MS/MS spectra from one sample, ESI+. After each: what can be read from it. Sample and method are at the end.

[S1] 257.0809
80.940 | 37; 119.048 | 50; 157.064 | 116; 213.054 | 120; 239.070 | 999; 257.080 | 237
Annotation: Composition C15H13O4+; not identified further. RT = 499 s

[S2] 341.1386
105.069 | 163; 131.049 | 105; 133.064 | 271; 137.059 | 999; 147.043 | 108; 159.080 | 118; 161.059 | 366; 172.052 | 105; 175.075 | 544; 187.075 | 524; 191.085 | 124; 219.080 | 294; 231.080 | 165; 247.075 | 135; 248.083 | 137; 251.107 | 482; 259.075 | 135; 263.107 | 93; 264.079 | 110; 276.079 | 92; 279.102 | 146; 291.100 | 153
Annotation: Composition C20H21O5+; not identified further. RT = 502 s

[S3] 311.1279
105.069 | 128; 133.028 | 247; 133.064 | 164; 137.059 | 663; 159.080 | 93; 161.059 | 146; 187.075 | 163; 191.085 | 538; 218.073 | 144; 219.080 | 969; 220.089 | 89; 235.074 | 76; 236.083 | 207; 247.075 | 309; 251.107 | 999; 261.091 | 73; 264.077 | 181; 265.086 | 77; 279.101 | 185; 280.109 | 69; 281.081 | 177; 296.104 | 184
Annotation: Composition C19H19O4+; not identified further. RT = 502 s

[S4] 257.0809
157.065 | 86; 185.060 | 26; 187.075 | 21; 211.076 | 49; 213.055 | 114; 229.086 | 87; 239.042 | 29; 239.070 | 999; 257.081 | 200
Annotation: Composition C15H13O4+; not identified further. RT = 505 s

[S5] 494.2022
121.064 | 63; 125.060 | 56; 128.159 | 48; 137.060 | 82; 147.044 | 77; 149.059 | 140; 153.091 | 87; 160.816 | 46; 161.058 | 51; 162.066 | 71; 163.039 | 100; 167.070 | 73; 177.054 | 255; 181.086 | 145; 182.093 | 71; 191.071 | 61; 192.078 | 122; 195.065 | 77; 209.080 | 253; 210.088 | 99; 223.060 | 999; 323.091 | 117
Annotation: Likely formula C24H28O10 ([M+NH4]+, ion C24H32NO10+). RT = 505 s.
Chance of each structure for C24H28O10 [M+NH4]+: COc1cc(C(=O)C(COC(C)=O)Oc2c(OC)cc(C)cc2OC)cc(OC)c1OC(C)=O: 0.08; COc1cc(C(OC(C)=O)C(C)Oc2c(OC)cc(C=CC(=O)O)cc2OC)cc(OC)c1O (in silico): 0.04; not listed: 0.88

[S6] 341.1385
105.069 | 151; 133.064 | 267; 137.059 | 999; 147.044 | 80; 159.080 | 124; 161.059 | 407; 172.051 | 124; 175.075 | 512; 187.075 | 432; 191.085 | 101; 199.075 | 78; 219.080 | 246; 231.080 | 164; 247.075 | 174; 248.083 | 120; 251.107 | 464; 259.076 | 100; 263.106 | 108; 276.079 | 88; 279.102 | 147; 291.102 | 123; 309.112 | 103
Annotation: Composition C20H21O5+; not identified further. RT = 505 s

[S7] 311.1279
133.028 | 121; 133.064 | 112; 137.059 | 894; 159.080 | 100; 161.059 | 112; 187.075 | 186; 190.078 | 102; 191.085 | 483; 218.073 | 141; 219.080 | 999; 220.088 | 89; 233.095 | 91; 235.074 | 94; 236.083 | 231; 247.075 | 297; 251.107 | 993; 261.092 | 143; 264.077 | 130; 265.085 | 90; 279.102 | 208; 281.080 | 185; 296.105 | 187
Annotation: Composition C19H19O4+; not identified further. RT = 506 s

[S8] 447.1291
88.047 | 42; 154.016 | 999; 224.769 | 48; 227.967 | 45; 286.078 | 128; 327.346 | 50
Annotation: No annotation. RT = 513 s

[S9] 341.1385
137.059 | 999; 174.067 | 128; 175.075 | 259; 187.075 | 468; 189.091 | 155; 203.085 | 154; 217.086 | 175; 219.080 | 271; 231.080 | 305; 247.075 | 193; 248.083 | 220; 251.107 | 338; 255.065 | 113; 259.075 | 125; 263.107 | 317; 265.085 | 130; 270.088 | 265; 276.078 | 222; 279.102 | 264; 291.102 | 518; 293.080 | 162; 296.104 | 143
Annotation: Composition C20H21O5+; not identified further. RT = 513 s

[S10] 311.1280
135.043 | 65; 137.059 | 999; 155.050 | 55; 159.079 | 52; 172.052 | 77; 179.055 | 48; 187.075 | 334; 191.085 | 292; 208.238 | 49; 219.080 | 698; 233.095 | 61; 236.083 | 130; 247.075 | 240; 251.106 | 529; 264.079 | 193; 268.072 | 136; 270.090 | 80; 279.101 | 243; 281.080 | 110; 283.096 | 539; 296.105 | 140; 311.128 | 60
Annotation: Composition C19H19O4+; not identified further. RT = 515 s

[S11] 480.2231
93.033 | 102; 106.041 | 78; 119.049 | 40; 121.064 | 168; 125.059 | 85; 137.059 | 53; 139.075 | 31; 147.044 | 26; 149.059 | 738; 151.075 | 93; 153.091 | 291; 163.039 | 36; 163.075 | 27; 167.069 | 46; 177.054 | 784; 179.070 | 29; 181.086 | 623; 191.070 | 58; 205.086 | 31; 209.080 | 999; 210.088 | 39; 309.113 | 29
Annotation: Likely formula C24H30O9 ([M+NH4]+, ion C24H34NO9+). RT = 518 s

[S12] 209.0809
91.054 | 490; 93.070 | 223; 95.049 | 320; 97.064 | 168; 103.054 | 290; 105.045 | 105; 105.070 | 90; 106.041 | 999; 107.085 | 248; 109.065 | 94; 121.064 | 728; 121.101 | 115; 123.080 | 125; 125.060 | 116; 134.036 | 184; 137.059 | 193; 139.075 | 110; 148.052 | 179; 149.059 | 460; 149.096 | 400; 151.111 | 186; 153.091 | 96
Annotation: Composition C11H13O4+; not identified further. RT = 519 s

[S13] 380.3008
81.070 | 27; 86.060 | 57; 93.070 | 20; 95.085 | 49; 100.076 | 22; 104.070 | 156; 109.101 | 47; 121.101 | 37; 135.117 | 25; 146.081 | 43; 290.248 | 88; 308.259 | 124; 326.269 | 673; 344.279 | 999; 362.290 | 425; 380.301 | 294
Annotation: Likely formula C19H41NO6 ([M+H]+, ion C19H42NO6+). RT = 520 s

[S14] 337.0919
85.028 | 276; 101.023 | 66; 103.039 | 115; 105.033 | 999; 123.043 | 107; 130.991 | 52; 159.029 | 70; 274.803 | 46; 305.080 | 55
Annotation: Best ion formula, uncertain: C16H17O8+. RT = 521 s

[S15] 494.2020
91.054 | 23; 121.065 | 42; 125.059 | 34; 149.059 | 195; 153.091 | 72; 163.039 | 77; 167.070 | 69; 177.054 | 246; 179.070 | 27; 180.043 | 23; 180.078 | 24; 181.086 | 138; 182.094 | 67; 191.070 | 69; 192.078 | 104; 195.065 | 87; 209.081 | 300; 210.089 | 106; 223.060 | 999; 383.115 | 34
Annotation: Likely formula C24H28O10 ([M+NH4]+, ion C24H32NO10+). RT = 523 s.
Chance of each structure for C24H28O10 [M+NH4]+: COc1cc(C(=O)C(COC(C)=O)Oc2c(OC)cc(C)cc2OC)cc(OC)c1OC(C)=O: 0.08; COc1cc(C(OC(C)=O)C(C)Oc2c(OC)cc(C=CC(=O)O)cc2OC)cc(OC)c1O (in silico): 0.04; not listed: 0.88

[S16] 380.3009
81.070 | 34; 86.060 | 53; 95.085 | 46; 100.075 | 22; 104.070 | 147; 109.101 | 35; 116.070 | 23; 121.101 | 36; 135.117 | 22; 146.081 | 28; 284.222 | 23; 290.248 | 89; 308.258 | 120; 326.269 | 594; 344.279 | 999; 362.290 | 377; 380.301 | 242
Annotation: Likely formula C19H41NO6 ([M+H]+, ion C19H42NO6+). RT = 523 s

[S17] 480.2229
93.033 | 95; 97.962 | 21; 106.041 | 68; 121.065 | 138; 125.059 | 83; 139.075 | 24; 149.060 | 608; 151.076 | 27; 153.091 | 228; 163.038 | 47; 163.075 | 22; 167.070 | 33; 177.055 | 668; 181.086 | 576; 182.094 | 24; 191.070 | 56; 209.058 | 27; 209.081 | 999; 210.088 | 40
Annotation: Likely formula C24H30O9 ([M+NH4]+, ion C24H34NO9+). RT = 525 s

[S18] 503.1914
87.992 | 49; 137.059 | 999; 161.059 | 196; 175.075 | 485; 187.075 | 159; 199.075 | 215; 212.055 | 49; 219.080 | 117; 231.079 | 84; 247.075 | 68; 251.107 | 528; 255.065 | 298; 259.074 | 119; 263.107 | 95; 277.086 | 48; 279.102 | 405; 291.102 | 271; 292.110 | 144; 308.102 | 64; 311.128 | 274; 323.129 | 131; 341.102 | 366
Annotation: Composition C26H31O10+; not identified further. RT = 526 s

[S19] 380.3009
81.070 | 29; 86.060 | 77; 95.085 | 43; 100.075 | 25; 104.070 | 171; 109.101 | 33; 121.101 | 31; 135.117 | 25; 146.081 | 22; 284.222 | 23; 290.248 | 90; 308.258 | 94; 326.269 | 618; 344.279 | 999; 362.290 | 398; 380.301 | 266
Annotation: Likely formula C19H41NO6 ([M+H]+, ion C19H42NO6+). RT = 527 s

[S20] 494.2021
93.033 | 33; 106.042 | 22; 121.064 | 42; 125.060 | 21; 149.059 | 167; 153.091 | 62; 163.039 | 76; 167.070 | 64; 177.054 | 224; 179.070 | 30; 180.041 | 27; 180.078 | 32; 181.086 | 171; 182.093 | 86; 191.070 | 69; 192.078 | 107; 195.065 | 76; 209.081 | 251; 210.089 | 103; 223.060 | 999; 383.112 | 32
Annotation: Likely formula C24H28O10 ([M+NH4]+, ion C24H32NO10+). RT = 527 s.
Chance of each structure for C24H28O10 [M+NH4]+: COc1cc(C(=O)C(COC(C)=O)Oc2c(OC)cc(C)cc2OC)cc(OC)c1OC(C)=O: 0.08; COc1cc(C(OC(C)=O)C(C)Oc2c(OC)cc(C=CC(=O)O)cc2OC)cc(OC)c1O (in silico): 0.04; not listed: 0.88

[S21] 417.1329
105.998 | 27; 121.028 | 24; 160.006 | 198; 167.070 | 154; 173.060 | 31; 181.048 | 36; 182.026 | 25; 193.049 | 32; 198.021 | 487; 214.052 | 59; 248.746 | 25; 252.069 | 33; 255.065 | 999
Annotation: Not annotated. RT = 528 s

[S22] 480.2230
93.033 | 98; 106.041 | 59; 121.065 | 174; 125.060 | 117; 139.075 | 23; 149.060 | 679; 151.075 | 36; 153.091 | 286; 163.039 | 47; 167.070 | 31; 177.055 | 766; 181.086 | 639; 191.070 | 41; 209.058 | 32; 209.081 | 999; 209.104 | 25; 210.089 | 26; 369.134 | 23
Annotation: Likely formula C24H30O9 ([M+NH4]+, ion C24H34NO9+). RT = 529 s

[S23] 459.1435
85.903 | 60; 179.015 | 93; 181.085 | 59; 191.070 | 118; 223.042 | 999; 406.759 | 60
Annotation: No annotation. RT = 529 s

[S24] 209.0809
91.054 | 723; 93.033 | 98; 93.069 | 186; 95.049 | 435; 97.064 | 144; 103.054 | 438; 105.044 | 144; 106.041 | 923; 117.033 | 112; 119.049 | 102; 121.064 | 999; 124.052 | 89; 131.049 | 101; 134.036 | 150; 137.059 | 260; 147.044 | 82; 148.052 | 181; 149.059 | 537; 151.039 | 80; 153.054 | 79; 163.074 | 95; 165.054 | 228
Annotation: Composition C11H13O4+; not identified further. RT = 530 s

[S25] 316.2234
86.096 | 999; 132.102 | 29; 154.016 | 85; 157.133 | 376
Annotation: Likely formula C15H29N3O4 ([M+H]+, ion C15H30N3O4+). RT = 530 s.
Chance of each structure for C15H29N3O4 [M+H]+: Ala-Ile-Ile, CCC(C)C(NC(=O)C(NC(=O)C(C)N)C(C)CC)C(=O)O: 0.08; Ala-Ile-Leu, CCC(C)C(NC(=O)C(C)N)C(=O)NC(CC(C)C)C(=O)O: 0.06; Ala-Leu-Ile, CCC(C)C(NC(=O)C(CC(C)C)NC(=O)C(C)N)C(=O)O: 0.05; Ala-Leu-Leu, CC(C)CC(NC(=O)C(CC(C)C)NC(=O)C(C)N)C(=O)O: 0.03; not listed: 0.78

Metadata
Source: Sorghum bicolor
Acquired on: Orbitrap Fusion
Study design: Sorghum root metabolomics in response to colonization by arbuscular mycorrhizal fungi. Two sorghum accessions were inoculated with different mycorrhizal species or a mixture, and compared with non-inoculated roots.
Strain: accession PI56
Method: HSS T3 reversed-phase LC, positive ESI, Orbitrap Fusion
Material: root
Study: Sorghum Root Metabolomics
Tags: Sorghum, root, plant
Repository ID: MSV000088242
